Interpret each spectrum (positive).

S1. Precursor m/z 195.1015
195.1014 (100) C11H15O3+ (precursor)
177.0908 (34) C11H13O2+ (loss of H2O)
159.0802 (10) C11H11O+ (loss of 2 H2O)
157.0494 (15)
149.0959 (79) C10H13O+ (loss of CH2O2)
135.0802 (46) C9H11O+ (loss of C2H4O2)
131.0853 (21) C10H11+ (loss of CH2O2 + H2O)
121.1009 (12) C9H13+ (loss of C2H2O3)
121.0645 (16) C8H9O+ (loss of C3H6O2)
117.0696 (9) C9H9+ (loss of C2H6O3)
107.0853 (33) C8H11+ (loss of C3H4O3)
105.0696 (17) C8H9+ (loss of C3H6O3)
95.0488 (12) C6H7O+ (loss of C5H8O2)
93.0696 (34) C7H9+ (loss of C4H6O3)
91.0540 (15) C7H7+ (loss of C4H8O3)
85.0281 (47) C4H5O2+ (loss of C7H10O)
79.0539 (18) C6H7+ (loss of C5H8O3)
57.0333 (8) C3H5O+ (loss of C8H10O2)
Best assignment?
Ion formula C11H15O3+; adduct and structure open. Confidence 1.00. RT 270 s.

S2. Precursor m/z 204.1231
187.0963 (11) C9H15O4+ (loss of NH3)
173.0807 (8) C8H13O4+ (loss of CH5N)
169.0857 (7) C9H13O3+ (loss of H2O + NH3)
161.1198 (1)
155.0701 (6) C8H11O3+ (loss of CH7NO)
141.0909 (2)
137.0597 (100) C8H9O2+ (loss of CH9NO2)
127.0752 (4) C7H11O2+ (loss of C2H7NO2)
119.0490 (1)
111.0439 (4) C6H7O2+ (loss of C3H11NO2)
109.0647 (42) C7H9O+ (loss of C2H9NO3)
93.0698 (2)
91.0541 (1)
81.0697 (16) C6H9+ (loss of C3H9NO4)
79.0541 (1)
67.0541 (1)
Which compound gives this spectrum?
Ion formula C9H18NO4+; adduct and structure open. Confidence 1.00. RT 280 s.

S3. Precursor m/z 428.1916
428.1854 (32)
411.1639 (53) C20H27O9+ (loss of NH3)
411.1277 (46)
393.1539 (100) C20H25O8+ (loss of H2O + NH3)
393.1177 (66)
375.1435 (56) C20H23O7+ (loss of 2 H2O + NH3)
375.1073 (22)
365.1589 (33) C19H25O7+ (loss of CH5NO2)
365.1231 (25) C18H21O8+ (loss of C2H9NO)
357.1327 (18) C20H21O6+ (loss of H9NO3)
351.1435 (15) C18H23O7+ (loss of C2H7NO2)
347.1486 (38) C19H23O6+ (loss of CH7NO3)
347.1119 (26) C18H19O7+ (loss of C2H11NO2)
333.1326 (21) C18H21O6+ (loss of C2H9NO3)
329.1380 (30) C19H21O5+ (loss of CH9NO4)
315.1224 (18) C18H19O5+ (loss of C2H11NO4)
301.1434 (18) C18H21O4+ (loss of C2H9NO5)
287.1274 (16) C17H19O4+ (loss of C3H11NO5)
Identity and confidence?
Likely formula C20H26O9 ([M+NH4]+, ion C20H30NO9+). Confidence 0.96. RT 278 s.

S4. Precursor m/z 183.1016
183.1012 (39) C10H15O3+ (precursor)
168.0930 (10)
165.0907 (39) C10H13O2+ (loss of H2O)
155.0852 (12)
147.0800 (11) C10H11O+ (loss of 2 H2O)
137.0958 (100) C9H13O+ (loss of CH2O2)
123.0801 (90) C8H11O+ (loss of C2H4O2)
119.0852 (36) C9H11+ (loss of CH2O2 + H2O)
109.1009 (17) C8H13+ (loss of C2H2O3)
109.0645 (18) C7H9O+ (loss of C3H6O2)
105.0696 (23) C8H9+ (loss of C2H6O3)
95.0852 (33) C7H11+ (loss of C3H4O3)
95.0488 (10) C6H7O+ (loss of C4H8O2)
93.0696 (16) C7H9+ (loss of C3H6O3)
91.0539 (11) C7H7+ (loss of C3H8O3)
81.0695 (16) C6H9+ (loss of C4H6O3)
67.0540 (18) C5H7+ (loss of C5H8O3)
55.0177 (11) C3H3O+ (loss of C7H12O2)
What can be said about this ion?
Ion formula C10H15O3+; adduct and structure open. Confidence 1.00. RT 276 s.

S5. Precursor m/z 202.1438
185.1169 (16) C10H17O3+ (loss of NH3)
167.1065 (92) C10H15O2+ (loss of H2O + NH3)
149.0959 (100) C10H13O+ (loss of 2 H2O + NH3)
131.0853 (21) C10H11+ (loss of H9NO3)
125.0958 (21) C8H13O+ (loss of C2H7NO2)
121.1009 (23) C9H13+ (loss of CH7NO3)
109.0646 (13) C7H9O+ (loss of C3H11NO2)
107.0853 (45) C8H11+ (loss of C2H9NO3)
105.0696 (10) C8H9+ (loss of C2H11NO3)
97.1009 (4)
93.0696 (17) C7H9+ (loss of C3H11NO3)
91.0540 (6) C7H7+ (loss of C3H13NO3)
83.0488 (2)
81.0696 (9) C6H9+ (loss of C4H11NO3)
79.0539 (13) C6H7+ (loss of C4H13NO3)
67.0540 (3)
55.0541 (2)
55.0177 (2)
Best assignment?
Likely formula C10H16O3 ([M+NH4]+, ion C10H20NO3+). Likely class: Lactones. Confidence 0.98. RT 290 s.
Ranked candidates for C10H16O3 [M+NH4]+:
17% CC(=O)CCCCC1CCC(=O)O1 (in silico)
3% CC(=O)CCC1CC(=O)OC1(C)C
3% 6,6-dimethyl-5-(2-oxopropyl)oxan-2-one, CC(=O)CC1CCC(=O)OC1(C)C
77% other

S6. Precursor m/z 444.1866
427.1589 (42) C20H27O10+ (loss of NH3)
409.1840 (25)
409.1486 (100) C20H25O9+ (loss of H2O + NH3)
409.1126 (27)
395.1327 (27) C19H23O9+ (loss of CH7NO)
391.1743 (26)
391.1385 (67) C20H23O8+ (loss of 2 H2O + NH3)
381.1540 (49) C19H25O8+ (loss of CH5NO2)
381.1177 (19) C18H21O9+ (loss of C2H9NO)
377.1234 (27) C19H21O8+ (loss of CH9NO2)
373.1277 (17) C20H21O7+ (loss of H9NO3)
367.1385 (19) C18H23O8+ (loss of C2H7NO2)
363.1435 (45) C19H23O7+ (loss of CH7NO3)
349.1280 (35) C18H21O7+ (loss of C2H9NO3)
345.1331 (24) C19H21O6+ (loss of CH9NO4)
335.1485 (18) C18H23O6+ (loss of C2H7NO4)
331.1173 (30) C18H19O6+ (loss of C2H11NO4)
303.1226 (23) C17H19O5+ (loss of C3H11NO5)
Annotation?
Likely formula C20H26O10 ([M+NH4]+, ion C20H30NO10+). Confidence 0.97. RT 294 s.

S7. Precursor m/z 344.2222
344.2218 (100) C21H30NO3+ (precursor)
327.1434 (1)
309.1328 (3)
308.2220 (1)
300.2319 (36) C20H30NO+ (loss of CO2)
291.1222 (1)
282.2212 (3) C20H28N+ (loss of CH2O3)
281.1381 (1)
263.1275 (2)
256.2057 (2) C18H26N+ (loss of C3H4O3)
229.1822 (3)
214.1587 (2) C15H20N+ (loss of C6H10O3)
202.1587 (10) C14H20N+ (loss of C7H10O3)
177.1509 (13) C12H19N+•
176.1432 (2) C12H18N+ (loss of C9H12O3)
164.1430 (1)
162.1274 (3) C11H16N+ (loss of C10H14O3)
137.0958 (2) C9H13O+
Identity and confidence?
Ion formula C21H30NO3+; adduct and structure open. Confidence 0.94. RT 281 s.

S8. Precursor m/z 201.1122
201.1119 (28) C10H17O4+ (precursor)
173.0959 (6)
165.0908 (9) C10H13O2+ (loss of 2 H2O)
155.1064 (6) C9H15O2+ (loss of CH2O2)
155.0854 (4)
147.0802 (14) C10H11O+ (loss of 3 H2O)
145.1009 (4)
137.0959 (87) C9H13O+ (loss of CH2O2 + H2O)
119.0853 (100) C9H11+ (loss of CH6O4)
109.1010 (29) C8H13+ (loss of C2H4O4)
105.0696 (5) C8H9+ (loss of C2H8O4)
101.0231 (12)
95.0852 (48) C7H11+ (loss of C3H6O4)
93.0696 (26) C7H9+ (loss of C3H8O4)
91.0540 (38) C7H7+ (loss of C3H10O4)
81.0696 (5) C6H9+ (loss of C4H8O4)
67.0540 (18) C5H7+ (loss of C5H10O4)
55.0177 (7) C3H3O+ (loss of C7H14O3)
Which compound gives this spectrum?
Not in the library, but it fragments like Azelaic acid (O=C(O)CCCCCCCC(=O)O) offset by +12.0000 = +C. (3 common, 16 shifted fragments) Ion C10H17O4+, neutral C10H16O4. Treat the relationship as a lead only. RT 289 s.

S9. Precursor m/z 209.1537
209.1536 (52) C13H21O2+ (precursor)
151.1118 (88) C10H15O+ (loss of C3H6O)
149.0961 (43) C10H13O+ (loss of C3H8O)
135.0804 (40) C9H11O+ (loss of C4H10O)
133.1012 (32) C10H13+ (loss of C3H8O2)
123.0804 (100) C8H11O+ (loss of C5H10O)
121.1011 (34) C9H13+ (loss of C4H8O2)
121.0647 (26) C8H9O+ (loss of C5H12O)
109.1012 (26) C8H13+ (loss of C5H8O2)
109.0648 (25) C7H9O+ (loss of C6H12O)
107.0855 (42) C8H11+ (loss of C5H10O2)
105.0698 (25) C8H9+ (loss of C5H12O2)
99.0440 (31) C5H7O2+ (loss of C8H14)
95.0854 (24) C7H11+ (loss of C6H10O2)
93.0698 (43) C7H9+ (loss of C6H12O2)
81.0698 (26) C6H9+ (loss of C7H12O2)
71.0490 (39) C4H7O+ (loss of C9H14O)
69.0334 (24) C4H5O+ (loss of C9H16O)
What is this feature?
Ion formula C13H21O2+; adduct and structure open. Confidence 1.00. RT 282 s.

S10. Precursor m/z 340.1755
340.1749 (100) C17H26NO6+ (precursor)
308.1487 (10) C16H22NO5+ (loss of CH4O)
294.1695 (63) C16H24NO4+ (loss of CH2O2)
280.1540 (10) C15H22NO4+ (loss of C2H4O2)
262.1434 (16) C15H20NO3+ (loss of C2H6O3)
234.1485 (14) C14H20NO2+ (loss of C3H6O4)
207.1377 (17) C13H19O2+ (loss of C4H7NO4)
203.1063 (26) C13H15O2+ (loss of C4H11NO4)
202.1223 (18) C13H16NO+ (loss of C4H10O5)
175.1115 (28) C12H15O+ (loss of C5H11NO5)
166.0861 (11) C9H12NO2+ (loss of C8H14O4)
161.0959 (14) C11H13O+ (loss of C6H13NO5)
140.0704 (8) C7H10NO2+
133.1010 (12) C10H13+
119.0853 (9) C9H11+
95.0853 (32) C7H11+
80.0493 (15) C5H6N+
74.0234 (14) C2H4NO2+
Annotation?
Likely formula C17H25NO6 ([M+H]+, ion C17H26NO6+). Confidence 0.97. RT 285 s.

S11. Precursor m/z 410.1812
410.1802 (100) C20H28NO8+ (precursor)
393.1541 (82) C20H25O8+ (loss of NH3)
393.1189 (18)
392.1706 (32) C20H26NO7+ (loss of H2O)
392.1363 (19)
375.1437 (76) C20H23O7+ (loss of H2O + NH3)
357.1328 (34) C20H21O6+ (loss of 2 H2O + NH3)
349.1645 (24) C19H25O6+ (loss of CH3NO2)
347.1486 (42) C19H23O6+ (loss of CH5NO2)
329.1382 (41) C19H21O5+ (loss of CH7NO3)
311.1273 (17) C19H19O4+ (loss of CH9NO4)
303.1588 (47) C18H23O4+ (loss of C2H5NO4)
301.1430 (22) C18H21O4+ (loss of C2H7NO4)
285.1482 (16) C18H21O3+ (loss of C2H7NO5)
283.1325 (16) C18H19O3+ (loss of C2H9NO5)
275.1273 (30) C16H19O4+ (loss of C4H9NO4)
257.1536 (17) C17H21O2+ (loss of C3H7NO6)
229.1219 (53) C15H17O2+ (loss of C5H11NO6)
Which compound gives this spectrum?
Ion formula C20H28NO8+; adduct and structure open. Confidence 0.99. RT 293 s.

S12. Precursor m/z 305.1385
305.1380 (100) C17H21O5+ (precursor)
287.1275 (39) C17H19O4+ (loss of H2O)
259.1325 (54) C16H19O3+ (loss of CH2O2)
259.0963 (43) C15H15O4+ (loss of C2H6O)
245.1168 (49) C15H17O3+ (loss of C2H4O2)
241.1220 (37) C16H17O2+ (loss of CH2O2 + H2O)
231.1015 (32) C14H15O3+ (loss of C3H6O2)
217.1221 (33) C14H17O2+ (loss of C3H4O3)
217.0857 (34) C13H13O3+ (loss of C4H8O2)
213.1271 (30) C15H17O+ (loss of C2H4O4)
213.0906 (36) C14H13O2+ (loss of C3H8O3)
203.1065 (33) C13H15O2+ (loss of C4H6O3)
199.1115 (36) C14H15O+ (loss of C3H6O4)
189.0907 (33) C12H13O2+ (loss of C5H8O3)
185.0957 (35) C13H13O+ (loss of C4H8O4)
173.0959 (32) C12H13O+ (loss of C5H8O4)
171.1166 (42) C13H15+ (loss of C4H6O5)
157.1009 (33) C12H13+ (loss of C5H8O5)
What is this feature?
Ion formula C17H21O5+; adduct and structure open. Confidence 1.00. RT 289 s.

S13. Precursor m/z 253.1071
253.1064 (35) C13H17O5+ (precursor)
235.1323 (5)
235.0961 (5) C13H15O4+ (loss of H2O)
221.0803 (7) C12H13O4+ (loss of CH4O)
211.0960 (100) C11H15O4+ (loss of C2H2O)
207.1012 (10) C12H15O3+ (loss of CH2O2)
193.0856 (24) C11H13O3+ (loss of C2H4O2)
179.0699 (8) C10H11O3+ (loss of C3H6O2)
177.0906 (8) C11H13O2+ (loss of C2H4O3)
175.0750 (11) C11H11O2+ (loss of C2H6O3)
165.0543 (5) C9H9O3+ (loss of C4H8O2)
161.0957 (5) C11H13O+ (loss of C2H4O4)
151.0750 (8) C9H11O2+ (loss of C4H6O3)
147.0801 (9) C10H11O+ (loss of C3H6O4)
133.0644 (5) C9H9O+ (loss of C4H8O4)
119.0852 (7) C9H11+ (loss of C4H6O5)
109.0645 (6) C7H9O+ (loss of C6H8O4)
105.0695 (6) C8H9+ (loss of C5H8O5)
What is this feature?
Ion formula C13H17O5+; adduct and structure open. Possibly formed in the source. Confidence 1.00. RT 284 s.

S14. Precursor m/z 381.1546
381.1551 (100) C19H25O8+ (precursor)
363.1443 (76)
363.1059 (36)
349.1394 (60)
345.1328 (58) C19H21O6+ (loss of 2 H2O)
335.1488 (66) C18H23O6+ (loss of CH2O2)
317.1381 (77) C18H21O5+ (loss of CH2O2 + H2O)
303.1223 (41) C17H19O5+ (loss of C2H6O3)
299.1276 (37) C18H19O4+ (loss of CH6O4)
289.1429 (42) C17H21O4+ (loss of C2H4O4)
289.1066 (37) C16H17O5+ (loss of C3H8O3)
271.1325 (42) C17H19O3+ (loss of C2H6O5)
257.1170 (47) C16H17O3+ (loss of C3H8O5)
243.1012 (42) C15H15O3+ (loss of C4H10O5)
229.1218 (38) C15H17O2+ (loss of C4H8O6)
215.1064 (41) C14H15O2+ (loss of C5H10O6)
213.0907 (33) C14H13O2+ (loss of C5H12O6)
201.0907 (33) C13H13O2+ (loss of C6H12O6)
What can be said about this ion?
Likely formula C19H24O8 ([M+H]+, ion C19H25O8+). Confidence 0.94. RT 281 s.

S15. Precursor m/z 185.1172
167.1064 (100) C10H15O2+ (loss of H2O)
157.1009 (17)
149.0958 (45) C10H13O+ (loss of 2 H2O)
142.0774 (19)
139.1114 (19) C9H15O+ (loss of CH2O2)
135.0438 (18)
131.0853 (22) C10H11+ (loss of 3 H2O)
129.0696 (15)
125.0958 (22) C8H13O+ (loss of C2H4O2)
125.0594 (14) C7H9O2+ (loss of C3H8O)
121.1009 (53) C9H13+ (loss of CH2O2 + H2O)
111.0438 (18) C6H7O2+ (loss of C4H10O)
109.0645 (53) C7H9O+ (loss of C3H8O2)
107.0852 (72) C8H11+ (loss of C2H6O3)
93.0696 (26) C7H9+ (loss of C3H8O3)
91.0539 (13) C7H7+ (loss of C3H10O3)
81.0696 (24) C6H9+ (loss of C4H8O3)
79.0539 (44) C6H7+ (loss of C4H10O3)
Annotation?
Ion formula C10H17O3+; adduct and structure open. Confidence 1.00. RT 284 s.

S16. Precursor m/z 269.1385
251.1277 (15) C14H19O4+ (loss of H2O)
241.1219 (15)
223.1115 (17)
209.1324 (14)
209.0958 (14)
205.1222 (16) C13H17O2+ (loss of CH2O2 + H2O)
169.0857 (20) C9H13O3+ (loss of C5H8O2)
165.0909 (100) C10H13O2+ (loss of C4H8O3)
163.1117 (14) C11H15O+ (loss of C3H6O4)
147.0801 (16) C10H11O+ (loss of C4H10O4)
125.0595 (26) C7H9O2+ (loss of C7H12O3)
123.0802 (48) C8H11O+ (loss of C6H10O4)
121.1009 (15) C9H13+ (loss of C5H8O5)
119.0853 (14) C9H11+ (loss of C5H10O5)
111.0438 (15) C6H7O2+ (loss of C8H14O3)
109.0646 (26) C7H9O+ (loss of C7H12O4)
93.0696 (14) C7H9+ (loss of C7H12O5)
85.0281 (20) C4H5O2+ (loss of C10H16O3)
What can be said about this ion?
Ion formula C14H21O5+; adduct and structure open. Confidence 1.00. RT 289 s.

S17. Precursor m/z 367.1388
367.1373 (100) C18H23O8+ (precursor)
349.1279 (82) C18H21O7+ (loss of H2O)
331.1538 (42)
331.1173 (54) C18H19O6+ (loss of 2 H2O)
321.1329 (76) C17H21O6+ (loss of CH2O2)
303.1223 (79) C17H19O5+ (loss of CH2O2 + H2O)
289.1066 (74) C16H17O5+ (loss of C2H6O3)
285.1117 (46) C17H17O4+ (loss of CH6O4)
275.1274 (44) C16H19O4+ (loss of C2H4O4)
271.0962 (41) C16H15O4+ (loss of C2H8O4)
261.1118 (68) C15H17O4+ (loss of C3H6O4)
257.1170 (65) C16H17O3+ (loss of C2H6O5)
243.1010 (62) C15H15O3+ (loss of C3H8O5)
229.1218 (44) C15H17O2+ (loss of C3H6O6)
229.0856 (47) C14H13O3+ (loss of C4H10O5)
215.1063 (51) C14H15O2+ (loss of C4H8O6)
201.0906 (44) C13H13O2+ (loss of C5H10O6)
173.0958 (44) C12H13O+ (loss of C6H10O7)
What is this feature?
Ion formula C18H23O8+; adduct and structure open. Confidence 1.00. RT 278 s.

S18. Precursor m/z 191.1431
191.1428 (52) C13H19O+ (precursor)
173.1322 (25) C13H17+ (loss of H2O)
149.1324 (22) C11H17+ (loss of C2H2O)
147.1167 (74) C11H15+ (loss of C2H4O)
145.1010 (19) C11H13+ (loss of C2H6O)
135.0803 (87) C9H11O+ (loss of C4H8)
133.1011 (100) C10H13+ (loss of C3H6O)
131.0854 (18) C10H11+ (loss of C3H8O)
121.1010 (9) C9H13+ (loss of C4H6O)
121.0647 (11) C8H9O+ (loss of C5H10)
119.0854 (34) C9H11+ (loss of C4H8O)
117.0697 (8) C9H9+ (loss of C4H10O)
107.0854 (12) C8H11+ (loss of C5H8O)
105.0697 (47) C8H9+ (loss of C5H10O)
93.0697 (12) C7H9+ (loss of C6H10O)
91.0541 (17) C7H7+ (loss of C6H12O)
85.0646 (15) C5H9O+ (loss of C8H10)
69.0697 (10) C5H9+ (loss of C8H10O)
What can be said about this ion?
Ion formula C13H19O+; adduct and structure open. Confidence 1.00. RT 277 s.

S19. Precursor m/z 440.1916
440.1888 (75) C21H30NO9+ (precursor)
423.1642 (76) C21H27O9+ (loss of NH3)
423.1280 (49)
422.1812 (18) C21H28NO8+ (loss of H2O)
422.1461 (21)
405.1899 (27)
405.1542 (100) C21H25O8+ (loss of H2O + NH3)
405.1178 (50)
387.1787 (18)
387.1436 (50) C21H23O7+ (loss of 2 H2O + NH3)
387.1077 (18)
377.1592 (46) C20H25O7+ (loss of CH5NO2)
377.1233 (27) C19H21O8+ (loss of C2H9NO)
363.1432 (20) C19H23O7+ (loss of C2H7NO2)
359.1487 (54) C20H23O6+ (loss of CH7NO3)
359.1123 (25) C19H19O7+ (loss of C2H11NO2)
345.1327 (20) C19H21O6+ (loss of C2H9NO3)
341.1384 (21) C20H21O5+ (loss of CH9NO4)
Identity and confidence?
Ion formula C21H30NO9+; adduct and structure open. Confidence 0.99. RT 285 s.

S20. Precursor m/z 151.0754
151.0753 (100) C9H11O2+ (precursor)
133.1011 (6)
133.0647 (15) C9H9O+ (loss of H2O)
123.0803 (66) C8H11O+ (loss of CO)
109.0646 (54) C7H9O+ (loss of C2H2O)
107.0854 (8) C8H11+ (loss of CO2)
105.0697 (47) C8H9+ (loss of CH2O2)
95.0853 (31) C7H11+ (loss of C2O2)
95.0489 (93) C6H7O+ (loss of C3H4O)
93.0697 (12) C7H9+ (loss of C2H2O2)
91.0540 (18) C7H7+ (loss of C2H4O2)
81.0696 (38) C6H9+ (loss of C3H2O2)
81.0333 (5) C5H5O+ (loss of C4H6O)
79.0540 (30) C6H7+ (loss of C3H4O2)
69.0333 (11) C4H5O+ (loss of C5H6O)
67.0540 (29) C5H7+ (loss of C4H4O2)
55.0541 (7) C4H7+ (loss of C5H4O2)
55.0177 (18) C3H3O+ (loss of C6H8O)
What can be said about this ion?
Ion formula C9H11O2+; adduct and structure open. Confidence 1.00. RT 281 s.

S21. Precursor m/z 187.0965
173.0805 (2)
159.1166 (2)
159.0802 (2)
155.0700 (3)
137.0595 (93) C8H9O2+ (loss of CH6O2)
131.0853 (2)
127.0751 (6) C7H11O2+ (loss of C2H4O2)
119.0488 (4)
111.0438 (8) C6H7O2+ (loss of C3H8O2)
109.0646 (100) C7H9O+ (loss of C2H6O3)
93.0696 (3)
91.0539 (5) C7H7+ (loss of C2H8O4)
85.0645 (3)
83.0488 (2)
81.0696 (54) C6H9+ (loss of C3H6O4)
79.0539 (8) C6H7+ (loss of C3H8O4)
67.0540 (5) C5H7+ (loss of C4H8O4)
55.0177 (2)
What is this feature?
Ion formula C9H15O4+; adduct and structure open. Confidence 1.00. RT 280 s.

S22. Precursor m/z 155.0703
155.0701 (48) C8H11O3+ (precursor)
153.0697 (9)
137.0596 (16) C8H9O2+ (loss of H2O)
129.0544 (9) C6H9O3+ (loss of C2H2)
127.0752 (10) C7H11O2+ (loss of CO)
111.0438 (100) C6H7O2+ (loss of C2H4O)
109.0646 (40) C7H9O+ (loss of CH2O2)
99.0438 (12) C5H7O2+ (loss of C3H4O)
95.0489 (17) C6H7O+ (loss of C2H4O2)
91.0540 (8) C7H7+ (loss of CH2O2 + H2O)
85.0281 (6) C4H5O2+ (loss of C4H6O)
83.0488 (36) C5H7O+ (loss of C3H4O2)
81.0696 (52) C6H9+ (loss of C2H2O3)
79.0539 (12) C6H7+ (loss of C2H4O3)
67.0540 (20) C5H7+ (loss of C3H4O3)
57.0333 (6) C3H5O+ (loss of C5H6O2)
55.0541 (12) C4H7+ (loss of C4H4O3)
55.0177 (12) C3H3O+ (loss of C5H8O2)
Identity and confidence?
Ion formula C8H11O3+; adduct and structure open. Confidence 1.00. RT 281 s.

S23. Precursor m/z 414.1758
414.1720 (28) C19H28NO9+ (precursor)
397.1492 (54) C19H25O9+ (loss of NH3)
397.1132 (16)
379.1745 (20)
379.1387 (100) C19H23O8+ (loss of H2O + NH3)
379.1027 (25)
361.1645 (24)
361.1279 (49) C19H21O7+ (loss of 2 H2O + NH3)
351.1437 (41) C18H23O7+ (loss of CH5NO2)
347.1126 (17) C18H19O7+ (loss of CH9NO2)
337.1281 (19) C17H21O7+ (loss of C2H7NO2)
333.1330 (44) C18H21O6+ (loss of CH7NO3)
319.1175 (16) C17H19O6+ (loss of C2H9NO3)
315.1225 (29) C18H19O5+ (loss of CH9NO4)
305.1382 (17) C17H21O5+ (loss of C2H7NO4)
301.1068 (19) C17H17O5+ (loss of C2H11NO4)
287.1275 (20) C17H19O4+ (loss of C2H9NO5)
273.1120 (21) C16H17O4+ (loss of C3H11NO5)
Annotation?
Ion formula C19H28NO9+; adduct and structure open. Confidence 1.00. RT 273 s.

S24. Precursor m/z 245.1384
245.1382 (45) C12H21O5+ (precursor)
199.1116 (24)
189.1119 (56) C9H17O4+ (loss of C3H4O)
185.0959 (19)
171.1166 (16)
171.1014 (19) C9H15O3+ (loss of C3H6O2)
171.0803 (13)
157.1010 (20)
143.0854 (16) C11H11+ (loss of CH10O5)
125.0959 (94) C8H13O+ (loss of C4H8O4)
107.0853 (26) C8H11+ (loss of C4H10O5)
97.1010 (100) C7H13+ (loss of C5H8O5)
83.0853 (38) C6H11+ (loss of C6H10O5)
81.0697 (14) C6H9+ (loss of C6H12O5)
79.0540 (14) C6H7+ (loss of C6H14O5)
67.0541 (17) C5H7+ (loss of C7H14O5)
57.0334 (27) C3H5O+ (loss of C9H16O4)
55.0542 (53) C4H7+ (loss of C8H14O5)
What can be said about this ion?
Ion formula C12H21O5+; adduct and structure open. Confidence 1.00. RT 281 s.

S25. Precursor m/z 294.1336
294.1328 (100) C15H20NO5+ (precursor)
276.1589 (7)
276.1225 (84) C15H18NO4+ (loss of H2O)
262.1068 (17) C14H16NO4+ (loss of CH4O)
258.1120 (16) C15H16NO3+ (loss of 2 H2O)
248.1275 (15) C14H18NO3+ (loss of CH2O2)
234.1118 (14) C13H16NO3+ (loss of C2H4O2)
230.1169 (8) C14H16NO2+ (loss of CH2O2 + H2O)
220.0963 (6) C12H14NO3+ (loss of C3H6O2)
216.1013 (12) C13H14NO2+ (loss of C2H6O3)
208.1186 (11)
206.1170 (14) C12H16NO2+ (loss of C3H4O3)
188.1064 (35) C12H14NO+ (loss of C3H6O4)
150.1272 (12) C10H16N+ (loss of C5H4O5)
150.0909 (26) C9H12NO+ (loss of C6H8O4)
145.0490 (13) C6H9O4+ (loss of C9H11NO)
138.0908 (7) C8H12NO+ (loss of C7H8O4)
86.0960 (11) C5H12N+
What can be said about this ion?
Ion formula C15H20NO5+; adduct and structure open. Confidence 1.00. RT 279 s.

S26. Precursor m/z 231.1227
231.1225 (21) C11H19O5+ (precursor)
203.1063 (28)
196.1045 (25)
185.1321 (26)
185.0957 (43)
171.1164 (28)
171.0800 (30)
157.1008 (40)
143.0851 (34)
143.0699 (87) C7H11O3+ (loss of C4H8O2)
139.0387 (22)
129.0696 (28) C10H9+ (loss of CH10O5)
125.0594 (35) C7H9O2+ (loss of C4H10O3)
111.0801 (57) C7H11O+ (loss of C4H8O4)
97.0644 (32) C6H9O+ (loss of C5H10O4)
79.0539 (27) C6H7+ (loss of C5H12O5)
69.0696 (100) C5H9+ (loss of C6H10O5)
57.0333 (26) C3H5O+ (loss of C8H14O4)
Annotation?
Ion formula C11H19O5+; adduct and structure open. This ion alone may not settle the call. Confidence 0.94. RT 269 s.

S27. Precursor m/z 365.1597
365.1595 (100) C19H25O7+ (precursor)
347.2320 (41)
347.1483 (57) C19H23O6+ (loss of H2O)
347.1114 (36)
333.1427 (33)
329.1371 (38) C19H21O5+ (loss of 2 H2O)
319.1530 (54) C18H23O5+ (loss of CH2O2)
305.1373 (39) C17H21O5+ (loss of C2H4O2)
301.1424 (57) C18H21O4+ (loss of CH2O2 + H2O)
287.1266 (38) C17H19O4+ (loss of C2H6O3)
273.1111 (45) C16H17O4+ (loss of C3H8O3)
259.1321 (35) C16H19O3+ (loss of C3H6O4)
259.1073 (36)
259.0955 (34) C15H15O4+ (loss of C4H10O3)
245.1165 (35) C15H17O3+ (loss of C4H8O4)
241.1213 (37) C16H17O2+ (loss of C3H8O5)
231.1006 (34) C14H15O3+ (loss of C5H10O4)
227.1057 (36) C15H15O2+ (loss of C4H10O5)
Best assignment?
Likely formula C19H24O7 ([M+H]+, ion C19H25O7+). Confidence 0.91. RT 291 s.

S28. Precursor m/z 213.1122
213.1118 (17) C11H17O4+ (precursor)
195.1013 (16) C11H15O3+ (loss of H2O)
177.0907 (100) C11H13O2+ (loss of 2 H2O)
167.1064 (7) C10H15O2+ (loss of CH2O2)
159.0802 (35) C11H11O+ (loss of 3 H2O)
149.0958 (38) C10H13O+ (loss of CH2O2 + H2O)
135.0802 (8) C9H11O+ (loss of C2H6O3)
131.0853 (29) C10H11+ (loss of CH6O4)
121.1009 (8) C9H13+ (loss of C2H4O4)
117.0695 (19) C9H9+ (loss of C2H8O4)
107.0852 (31) C8H11+ (loss of C3H6O4)
105.0696 (8) C8H9+ (loss of C3H8O4)
95.0488 (24) C6H7O+ (loss of C5H10O3)
93.0696 (15) C7H9+ (loss of C4H8O4)
91.0540 (9) C7H7+ (loss of C4H10O4)
83.0488 (8) C5H7O+ (loss of C6H10O3)
79.0539 (8) C6H7+ (loss of C5H10O4)
67.0540 (6) C5H7+ (loss of C6H10O4)
Best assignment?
Ion formula C11H17O4+; adduct and structure open. Confidence 1.00. RT 272 s.

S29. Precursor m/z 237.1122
237.1118 (26) C13H17O4+ (precursor)
219.1014 (9) C13H15O3+ (loss of H2O)
205.0858 (57) C12H13O3+ (loss of CH4O)
191.1064 (10) C12H15O2+ (loss of CH2O2)
177.0908 (100) C11H13O2+ (loss of C2H4O2)
163.0752 (54) C10H11O2+ (loss of C3H6O2)
159.0803 (16) C11H11O+ (loss of C2H6O3)
149.0959 (22) C10H13O+ (loss of C3H4O3)
149.0596 (10) C9H9O2+ (loss of C4H8O2)
135.0803 (18) C9H11O+ (loss of C4H6O3)
133.0646 (13) C9H9O+ (loss of C4H8O3)
131.0854 (15) C10H11+ (loss of C3H6O4)
121.0646 (15) C8H9O+ (loss of C5H8O3)
117.0696 (21) C9H9+ (loss of C4H8O4)
107.0490 (9) C7H7O+ (loss of C6H10O3)
105.0697 (10) C8H9+ (loss of C5H8O4)
93.0697 (10) C7H9+ (loss of C6H8O4)
91.0541 (9) C7H7+ (loss of C6H10O4)
Identity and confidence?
Ion formula C13H17O4+; adduct and structure open. Possibly formed in the source. Confidence 1.00. RT 292 s.

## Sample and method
Acquired on: Orbitrap Fusion Lumos
Sample: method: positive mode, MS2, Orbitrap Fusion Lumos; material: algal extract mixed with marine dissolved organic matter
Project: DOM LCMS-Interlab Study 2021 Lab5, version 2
